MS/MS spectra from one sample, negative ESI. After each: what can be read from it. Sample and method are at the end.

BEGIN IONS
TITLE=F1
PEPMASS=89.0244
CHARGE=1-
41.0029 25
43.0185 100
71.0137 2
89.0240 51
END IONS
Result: Composition C3H5O3-; not identified further. RT = 89 s Energy setting: 35.
Fragment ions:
41.0029: C2HO- (loss of CH4O2)
43.0185: C2H3O- (loss of CH2O2)
89.0240: C3H5O3- (precursor)

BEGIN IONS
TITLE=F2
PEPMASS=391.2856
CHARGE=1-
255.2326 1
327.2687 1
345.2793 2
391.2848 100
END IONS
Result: Composition C24H39O4-; not identified further. RT = 99 s Energy setting: 35.
Fragment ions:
255.2326: C16H31O2-
327.2687: C23H35O- (loss of CH2O2 + H2O)
345.2793: C23H37O2- (loss of CH2O2)
391.2848: C24H39O4- (precursor)

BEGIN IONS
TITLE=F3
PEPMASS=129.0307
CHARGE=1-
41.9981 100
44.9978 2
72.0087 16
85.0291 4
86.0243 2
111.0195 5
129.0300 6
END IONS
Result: Likely formula C4H6N2O3 ([M-H]-, ion C4H5N2O3-). RT = 91 s Energy setting: 35.
Fragment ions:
41.9981: CNO- (loss of C3H5NO2)
72.0087: C2H2NO2- (loss of C2H3NO)
111.0195: C4H3N2O2- (loss of H2O)
129.0300: C4H5N2O3- (precursor)
Structure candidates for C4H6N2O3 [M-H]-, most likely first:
5-Hydroxy-1-methylhydantoin, CN1C(=O)NC(=O)C1O: 0.11
something else: 0.89

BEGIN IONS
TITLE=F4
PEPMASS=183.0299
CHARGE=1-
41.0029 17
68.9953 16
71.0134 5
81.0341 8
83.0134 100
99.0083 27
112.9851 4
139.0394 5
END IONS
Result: Composition C8H7O5-; not identified further. RT = 99 s Energy setting: 35.
Fragment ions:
41.0029: C2HO-
71.0134: C3H3O2-
81.0341: C5H5O-
83.0134: C4H3O2-
99.0083: C4H3O3- (loss of C4H4O2)
139.0394: C7H7O3- (loss of CO2)

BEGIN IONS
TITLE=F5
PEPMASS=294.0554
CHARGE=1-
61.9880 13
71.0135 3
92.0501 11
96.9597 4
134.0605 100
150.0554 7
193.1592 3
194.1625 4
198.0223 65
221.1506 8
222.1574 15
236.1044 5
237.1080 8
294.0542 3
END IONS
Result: Composition C12H12N3O4S-; not identified further. Class: Benzene and substituted derivatives. RT = 92 s Energy setting: 35.
Fragment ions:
92.0501: C6H6N-
96.9597: HO4S-
134.0605: C8H8NO-
150.0554: C8H8NO2-
198.0223: C8H8NO3S- (loss of C4H4N2O)
294.0542: C12H12N3O4S- (precursor)

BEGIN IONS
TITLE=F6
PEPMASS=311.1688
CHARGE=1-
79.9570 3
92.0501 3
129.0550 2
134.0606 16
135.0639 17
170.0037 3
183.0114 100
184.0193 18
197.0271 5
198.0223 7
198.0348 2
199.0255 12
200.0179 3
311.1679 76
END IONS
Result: Likely formula C17H28O3S ([M-H]-, ion C17H27O3S-). Class: Benzene and substituted derivatives. RT = 99 s Energy setting: 35.
Fragment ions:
183.0114: C8H7O3S-
184.0193: C8H8O3S-•
197.0271: C9H9O3S-
311.1679: C17H27O3S- (precursor)
Structure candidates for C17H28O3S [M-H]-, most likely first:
4-undecan-2-ylbenzenesulfonic acid, CCCCCCCCCC(C)c1ccc(S(=O)(=O)O)cc1: 0.05
4-undecan-3-ylbenzenesulfonic acid, CCCCCCCCC(CC)c1ccc(S(=O)(=O)O)cc1: 0.05
4-undecan-6-ylbenzenesulfonic acid, CCCCCC(CCCCC)c1ccc(S(=O)(=O)O)cc1: 0.03
something else: 0.87

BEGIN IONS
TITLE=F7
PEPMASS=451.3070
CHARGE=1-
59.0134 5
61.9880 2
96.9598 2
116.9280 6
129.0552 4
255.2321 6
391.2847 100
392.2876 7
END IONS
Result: Composition C26H43O6-; not identified further. RT = 102 s Energy setting: 35.
Fragment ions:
59.0134: C2H3O2-
255.2321: C16H31O2-
391.2847: C24H39O4- (loss of C2H4O2)
Structure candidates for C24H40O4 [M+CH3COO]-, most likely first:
Deoxycholic acid, CC(CCC(=O)O)C1CCC2C3CCC4CC(O)CCC4(C)C3CC(O)C12C: 0.23
ChenoDeoxyCholic acid, CC(CCC(=O)O)C1CCC2C3C(O)CC4CC(O)CCC4(C)C3CCC12C: 0.04
CC(CCC(=O)O)C1CCC2C3CCC4CC(O)CCC4(C)C3C(O)CC12C: 0.03
something else: 0.70

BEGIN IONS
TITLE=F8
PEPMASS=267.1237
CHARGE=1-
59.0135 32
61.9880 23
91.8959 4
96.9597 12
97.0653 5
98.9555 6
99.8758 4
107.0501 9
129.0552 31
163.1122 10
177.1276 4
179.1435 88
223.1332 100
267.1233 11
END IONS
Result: Composition C14H19O5-; not identified further. RT = 92 s Energy setting: 35.
Fragment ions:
59.0135: C2H3O2-
97.0653: C6H9O-
107.0501: C7H7O-
129.0552: C6H9O3-
163.1122: C11H15O-
177.1276: C12H17O- (loss of C2H2O4)
179.1435: C12H19O- (loss of C2O4)
223.1332: C13H19O3- (loss of CO2)
267.1233: C14H19O5- (precursor)

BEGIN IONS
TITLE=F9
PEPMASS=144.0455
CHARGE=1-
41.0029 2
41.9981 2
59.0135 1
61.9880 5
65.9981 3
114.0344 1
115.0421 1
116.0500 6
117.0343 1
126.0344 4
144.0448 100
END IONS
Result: Composition C9H6NO-; not identified further. RT = 100 s Energy setting: 35.
Fragment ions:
41.0029: C2HO-
41.9981: CNO-
65.9981: C3NO- (loss of C6H6)
115.0421: C8H5N-•
116.0500: C8H6N- (loss of CO)
117.0343: C8H5O- (loss of HCN)
144.0448: C9H6NO- (precursor)

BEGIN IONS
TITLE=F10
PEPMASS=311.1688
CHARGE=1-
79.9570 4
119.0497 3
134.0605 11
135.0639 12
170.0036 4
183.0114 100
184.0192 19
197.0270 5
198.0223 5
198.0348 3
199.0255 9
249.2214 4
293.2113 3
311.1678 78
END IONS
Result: Likely formula C17H28O3S ([M-H]-, ion C17H27O3S-). Class: Benzene and substituted derivatives. RT = 94 s Energy setting: 35.
Fragment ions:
183.0114: C8H7O3S-
184.0192: C8H8O3S-•
197.0270: C9H9O3S-
311.1678: C17H27O3S- (precursor)
Structure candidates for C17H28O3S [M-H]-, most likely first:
4-undecan-2-ylbenzenesulfonic acid, CCCCCCCCCC(C)c1ccc(S(=O)(=O)O)cc1: 0.05
4-undecan-3-ylbenzenesulfonic acid, CCCCCCCCC(CC)c1ccc(S(=O)(=O)O)cc1: 0.05
4-undecan-6-ylbenzenesulfonic acid, CCCCCC(CCCCC)c1ccc(S(=O)(=O)O)cc1: 0.03
something else: 0.87

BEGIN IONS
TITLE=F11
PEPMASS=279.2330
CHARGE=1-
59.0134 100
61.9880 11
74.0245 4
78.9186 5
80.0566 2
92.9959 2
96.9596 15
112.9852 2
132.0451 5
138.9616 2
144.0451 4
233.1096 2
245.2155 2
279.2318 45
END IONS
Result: Composition C18H31O2-; not identified further. RT = 95 s Energy setting: 35.
Fragment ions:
59.0134: C2H3O2-
279.2318: C18H31O2- (precursor)

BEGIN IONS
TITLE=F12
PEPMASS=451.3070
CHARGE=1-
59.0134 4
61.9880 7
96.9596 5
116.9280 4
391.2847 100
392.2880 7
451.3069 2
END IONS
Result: Composition C26H43O6-; not identified further. RT = 92 s Energy setting: 35.
Fragment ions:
391.2847: C24H39O4- (loss of C2H4O2)
451.3069: C26H43O6- (precursor)
Structure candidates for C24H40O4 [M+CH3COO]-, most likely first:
Deoxycholic acid, CC(CCC(=O)O)C1CCC2C3CCC4CC(O)CCC4(C)C3CC(O)C12C: 0.24
ChenoDeoxyCholic acid, CC(CCC(=O)O)C1CCC2C3C(O)CC4CC(O)CCC4(C)C3CCC12C: 0.04
CC(CCC(=O)O)C1CCC2C3CCC4CC(O)CCC4(C)C3C(O)CC12C: 0.03
something else: 0.69

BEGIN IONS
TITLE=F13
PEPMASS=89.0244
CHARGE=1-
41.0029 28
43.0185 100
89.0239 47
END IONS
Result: Composition C3H5O3-; not identified further. RT = 93 s Energy setting: 35.
Fragment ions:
41.0029: C2HO- (loss of CH4O2)
43.0185: C2H3O- (loss of CH2O2)
89.0239: C3H5O3- (precursor)

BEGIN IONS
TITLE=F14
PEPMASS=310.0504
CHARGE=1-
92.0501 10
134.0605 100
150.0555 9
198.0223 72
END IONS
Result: Likely formula C12H13N3O5S ([M-H]-, ion C12H12N3O5S-). Class: Benzene and substituted derivatives. RT = 93 s Energy setting: 35.
Fragment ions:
92.0501: C6H6N-
134.0605: C8H8NO-
150.0555: C8H8NO2-
198.0223: C8H8NO3S-
Structure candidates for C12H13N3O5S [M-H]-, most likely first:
N4-acetyl-5-hydroxysulfamethoxazole*, CC(=O)Nc1ccc(S(=O)(=O)Nc2cc(CO)on2)cc1: 0.32
COc1cc(NS(=O)(=O)c2ccc(NC(C)=O)cc2)no1 (in silico): 0.03
something else: 0.65

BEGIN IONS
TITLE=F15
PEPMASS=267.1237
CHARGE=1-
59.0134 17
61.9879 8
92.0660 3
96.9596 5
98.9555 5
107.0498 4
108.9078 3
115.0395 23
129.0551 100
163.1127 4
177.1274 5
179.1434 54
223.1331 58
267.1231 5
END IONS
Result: Likely formula C14H20O5 ([M-H]-, ion C14H19O5-). RT = 102 s Energy setting: 35.
Fragment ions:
59.0134: C2H3O2-
115.0395: C5H7O3-
129.0551: C6H9O3-
177.1274: C12H17O- (loss of C2H2O4)
179.1434: C12H19O- (loss of C2O4)
223.1331: C13H19O3- (loss of CO2)
267.1231: C14H19O5- (precursor)
Structure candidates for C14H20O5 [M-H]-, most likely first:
CCCCCc1oc(CCC(=O)O)c(C(=O)O)c1C: 0.43
2-(2-carboxyethyl)-4,5-dipropylfuran-3-carboxylic acid, CCCc1oc(CCC(=O)O)c(C(=O)O)c1CCC: 0.04
something else: 0.53

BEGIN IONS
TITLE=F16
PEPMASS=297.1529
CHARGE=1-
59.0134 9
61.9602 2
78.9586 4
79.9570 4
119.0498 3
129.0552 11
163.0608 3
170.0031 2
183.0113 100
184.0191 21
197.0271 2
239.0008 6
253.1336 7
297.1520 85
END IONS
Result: Likely formula C16H26O3S ([M-H]-, ion C16H25O3S-). Class: Benzene and substituted derivatives. RT = 102 s Energy setting: 35.
Fragment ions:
59.0134: C2H3O2-
129.0552: C6H9O3-
183.0113: C8H7O3S-
184.0191: C8H8O3S-•
297.1520: C16H25O3S- (precursor)
Structure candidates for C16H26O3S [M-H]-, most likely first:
4-decan-3-ylbenzenesulfonic acid, CCCCCCCC(CC)c1ccc(S(=O)(=O)O)cc1: 0.11
4-decan-2-ylbenzenesulfonic acid, CCCCCCCCC(C)c1ccc(S(=O)(=O)O)cc1: 0.07
4-decylbenzenesulfonic acid, CCCCCCCCCCc1ccc(S(=O)(=O)O)cc1: 0.05
4-decan-5-ylbenzenesulfonic acid, CCCCCC(CCCC)c1ccc(S(=O)(=O)O)cc1: 0.04
C10-LAS, CCCCCCC(CCC)c1ccc(S(=O)(=O)O)cc1: 0.04
something else: 0.69

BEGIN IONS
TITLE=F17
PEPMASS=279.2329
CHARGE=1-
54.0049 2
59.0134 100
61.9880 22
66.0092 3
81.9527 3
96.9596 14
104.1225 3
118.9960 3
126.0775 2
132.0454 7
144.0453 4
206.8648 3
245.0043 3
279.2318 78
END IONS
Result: Composition C18H31O2-; not identified further. RT = 89 s Energy setting: 35.
Fragment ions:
59.0134: C2H3O2-
279.2318: C18H31O2- (precursor)

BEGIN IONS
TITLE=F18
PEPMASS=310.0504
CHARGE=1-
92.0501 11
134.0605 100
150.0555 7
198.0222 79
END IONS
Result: Likely formula C12H13N3O5S ([M-H]-, ion C12H12N3O5S-). Class: Benzene and substituted derivatives. RT = 102 s Energy setting: 35.
Fragment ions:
92.0501: C6H6N-
134.0605: C8H8NO-
150.0555: C8H8NO2-
198.0222: C8H8NO3S-
Structure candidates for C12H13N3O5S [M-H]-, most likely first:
N4-acetyl-5-hydroxysulfamethoxazole*, CC(=O)Nc1ccc(S(=O)(=O)Nc2cc(CO)on2)cc1: 0.32
COc1cc(NS(=O)(=O)c2ccc(NC(C)=O)cc2)no1 (in silico): 0.03
something else: 0.65

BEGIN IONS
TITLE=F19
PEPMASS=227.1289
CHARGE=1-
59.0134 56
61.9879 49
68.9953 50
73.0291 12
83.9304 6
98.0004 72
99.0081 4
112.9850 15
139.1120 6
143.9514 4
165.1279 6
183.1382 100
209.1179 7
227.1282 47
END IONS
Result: Composition C12H19O4-; not identified further. RT = 91 s Energy setting: 35.
Fragment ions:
59.0134: C2H3O2-
73.0291: C3H5O2-
98.0004: C4H2O3-•
99.0081: C4H3O3-
139.1120: C9H15O- (loss of C3H4O3)
165.1279: C11H17O- (loss of CH2O3)
183.1382: C11H19O2- (loss of CO2)
209.1179: C12H17O3- (loss of H2O)
227.1282: C12H19O4- (precursor)

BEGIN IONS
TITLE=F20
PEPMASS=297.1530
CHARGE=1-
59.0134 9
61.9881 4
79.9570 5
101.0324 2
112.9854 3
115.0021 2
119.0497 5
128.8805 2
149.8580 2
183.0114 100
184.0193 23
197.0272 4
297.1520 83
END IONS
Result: Likely formula C16H26O3S ([M-H]-, ion C16H25O3S-). RT = 91 s Energy setting: 35.
Fragment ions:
59.0134: C2H3O2-
119.0497: C8H7O-
183.0114: C8H7O3S-
184.0193: C8H8O3S-•
197.0272: C9H9O3S-
297.1520: C16H25O3S- (precursor)

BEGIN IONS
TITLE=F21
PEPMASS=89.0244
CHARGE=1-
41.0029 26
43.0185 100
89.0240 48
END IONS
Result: Composition C3H5O3-; not identified further. RT = 103 s Energy setting: 35.
Fragment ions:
41.0029: C2HO- (loss of CH4O2)
43.0185: C2H3O- (loss of CH2O2)
89.0240: C3H5O3- (precursor)

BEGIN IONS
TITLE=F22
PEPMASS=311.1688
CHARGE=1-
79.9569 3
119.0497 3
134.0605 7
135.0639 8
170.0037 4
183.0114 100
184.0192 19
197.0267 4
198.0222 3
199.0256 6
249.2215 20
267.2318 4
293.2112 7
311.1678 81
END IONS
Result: Likely formula C17H28O3S ([M-H]-, ion C17H27O3S-). RT = 90 s Energy setting: 35.
Fragment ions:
183.0114: C8H7O3S-
184.0192: C8H8O3S-•
197.0267: C9H9O3S-
311.1678: C17H27O3S- (precursor)
Structure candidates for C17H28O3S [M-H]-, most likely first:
4-undecan-3-ylbenzenesulfonic acid, CCCCCCCCC(CC)c1ccc(S(=O)(=O)O)cc1: 0.13
4-undecan-6-ylbenzenesulfonic acid, CCCCCC(CCCCC)c1ccc(S(=O)(=O)O)cc1: 0.11
C11-LAS, CCCCCCC(CCCC)c1ccc(S(=O)(=O)O)cc1: 0.07
4-undecan-2-ylbenzenesulfonic acid, CCCCCCCCCC(C)c1ccc(S(=O)(=O)O)cc1: 0.07
something else: 0.62

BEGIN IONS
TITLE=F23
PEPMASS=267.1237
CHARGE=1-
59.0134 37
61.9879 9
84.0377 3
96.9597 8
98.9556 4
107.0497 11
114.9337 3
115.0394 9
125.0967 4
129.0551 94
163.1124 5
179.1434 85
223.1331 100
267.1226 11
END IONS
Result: Likely formula C14H20O5 ([M-H]-, ion C14H19O5-). RT = 97 s Energy setting: 35.
Fragment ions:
59.0134: C2H3O2-
107.0497: C7H7O-
115.0394: C5H7O3-
129.0551: C6H9O3-
163.1124: C11H15O-
179.1434: C12H19O- (loss of C2O4)
223.1331: C13H19O3- (loss of CO2)
267.1226: C14H19O5- (precursor)
Structure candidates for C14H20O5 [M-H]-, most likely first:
CCCCCc1oc(CCC(=O)O)c(C(=O)O)c1C: 0.43
2-(2-carboxyethyl)-4,5-dipropylfuran-3-carboxylic acid, CCCc1oc(CCC(=O)O)c(C(=O)O)c1CCC: 0.04
something else: 0.53

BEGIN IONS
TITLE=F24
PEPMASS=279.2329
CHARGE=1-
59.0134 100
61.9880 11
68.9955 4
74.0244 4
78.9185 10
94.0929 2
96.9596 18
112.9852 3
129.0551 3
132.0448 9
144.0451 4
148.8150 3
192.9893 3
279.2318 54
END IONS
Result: Composition C18H31O2-; not identified further. RT = 99 s Energy setting: 35.
Fragment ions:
59.0134: C2H3O2-
279.2318: C18H31O2- (precursor)

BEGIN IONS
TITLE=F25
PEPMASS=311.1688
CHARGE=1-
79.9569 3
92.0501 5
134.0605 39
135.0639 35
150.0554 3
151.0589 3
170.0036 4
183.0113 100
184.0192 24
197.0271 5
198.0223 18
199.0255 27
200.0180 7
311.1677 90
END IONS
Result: Likely formula C17H28O3S ([M-H]-, ion C17H27O3S-). Class: Benzene and substituted derivatives. RT = 104 s Energy setting: 35.
Fragment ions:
183.0113: C8H7O3S-
184.0192: C8H8O3S-•
197.0271: C9H9O3S-
311.1677: C17H27O3S- (precursor)
Structure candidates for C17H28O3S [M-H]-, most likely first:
4-undecan-2-ylbenzenesulfonic acid, CCCCCCCCCC(C)c1ccc(S(=O)(=O)O)cc1: 0.05
4-undecan-3-ylbenzenesulfonic acid, CCCCCCCCC(CC)c1ccc(S(=O)(=O)O)cc1: 0.05
4-undecan-6-ylbenzenesulfonic acid, CCCCCC(CCCCC)c1ccc(S(=O)(=O)O)cc1: 0.03
something else: 0.87

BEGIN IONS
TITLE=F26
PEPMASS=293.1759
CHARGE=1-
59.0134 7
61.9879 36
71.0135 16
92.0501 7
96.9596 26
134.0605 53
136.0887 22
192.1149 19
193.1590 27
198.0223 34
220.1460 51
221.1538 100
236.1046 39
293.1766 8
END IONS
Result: Composition C17H25O4-; not identified further. RT = 92 s Energy setting: 35.
Fragment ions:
59.0134: C2H3O2-
71.0135: C3H3O2-
136.0887: C9H12O-•
192.1149: C12H16O2-•
193.1590: C13H21O-
220.1460: C14H20O2-•
221.1538: C14H21O2- (loss of C3H4O2)
236.1046: C13H16O4-•
293.1766: C17H25O4- (precursor)

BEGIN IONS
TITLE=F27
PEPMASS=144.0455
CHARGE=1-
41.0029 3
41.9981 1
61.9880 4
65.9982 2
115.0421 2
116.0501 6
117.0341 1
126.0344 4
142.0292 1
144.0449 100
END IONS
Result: Composition C9H6NO-; not identified further. RT = 105 s Energy setting: 35.
Fragment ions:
41.0029: C2HO-
41.9981: CNO-
65.9982: C3NO- (loss of C6H6)
115.0421: C8H5N-•
116.0501: C8H6N- (loss of CO)
117.0341: C8H5O- (loss of HCN)
144.0449: C9H6NO- (precursor)

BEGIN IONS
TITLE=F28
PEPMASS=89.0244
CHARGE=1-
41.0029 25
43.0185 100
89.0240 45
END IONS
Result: Composition C3H5O3-; not identified further. RT = 98 s Energy setting: 35.
Fragment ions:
41.0029: C2HO- (loss of CH4O2)
43.0185: C2H3O- (loss of CH2O2)
89.0240: C3H5O3- (precursor)

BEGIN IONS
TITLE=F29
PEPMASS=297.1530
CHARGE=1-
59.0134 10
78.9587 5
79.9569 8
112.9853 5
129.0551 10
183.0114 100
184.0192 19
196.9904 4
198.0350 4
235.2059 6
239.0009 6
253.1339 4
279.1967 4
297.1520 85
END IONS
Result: Likely formula C16H26O3S ([M-H]-, ion C16H25O3S-). RT = 97 s Energy setting: 35.
Fragment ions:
59.0134: C2H3O2-
129.0551: C6H9O3-
183.0114: C8H7O3S-
184.0192: C8H8O3S-•
297.1520: C16H25O3S- (precursor)
Structure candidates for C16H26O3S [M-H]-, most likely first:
4-decan-3-ylbenzenesulfonic acid, CCCCCCCC(CC)c1ccc(S(=O)(=O)O)cc1: 0.11
4-decan-2-ylbenzenesulfonic acid, CCCCCCCCC(C)c1ccc(S(=O)(=O)O)cc1: 0.07
4-decylbenzenesulfonic acid, CCCCCCCCCCc1ccc(S(=O)(=O)O)cc1: 0.05
4-decan-5-ylbenzenesulfonic acid, CCCCCC(CCCC)c1ccc(S(=O)(=O)O)cc1: 0.04
C10-LAS, CCCCCCC(CCC)c1ccc(S(=O)(=O)O)cc1: 0.04
something else: 0.69

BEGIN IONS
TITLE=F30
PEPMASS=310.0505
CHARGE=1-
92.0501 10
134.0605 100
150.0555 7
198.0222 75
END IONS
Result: Likely formula C12H13N3O5S ([M-H]-, ion C12H12N3O5S-). Class: Benzene and substituted derivatives. RT = 98 s Energy setting: 35.
Fragment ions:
92.0501: C6H6N-
134.0605: C8H8NO-
150.0555: C8H8NO2-
198.0222: C8H8NO3S-
Structure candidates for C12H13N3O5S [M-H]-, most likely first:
N4-acetyl-5-hydroxysulfamethoxazole*, CC(=O)Nc1ccc(S(=O)(=O)Nc2cc(CO)on2)cc1: 0.32
COc1cc(NS(=O)(=O)c2ccc(NC(C)=O)cc2)no1 (in silico): 0.03
something else: 0.65

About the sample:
Source: Homo sapiens
Instrument: Thermo Orbitrap Fusion Lumos Tribrid
Clinical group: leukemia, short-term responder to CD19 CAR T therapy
Treatment: CD19 CAR T cell therapy
Material: bone marrow serum
Method: HILIC negative
Time: day 28 after CAR T infusion
Run details: sample source: Bone marrow serum
Study: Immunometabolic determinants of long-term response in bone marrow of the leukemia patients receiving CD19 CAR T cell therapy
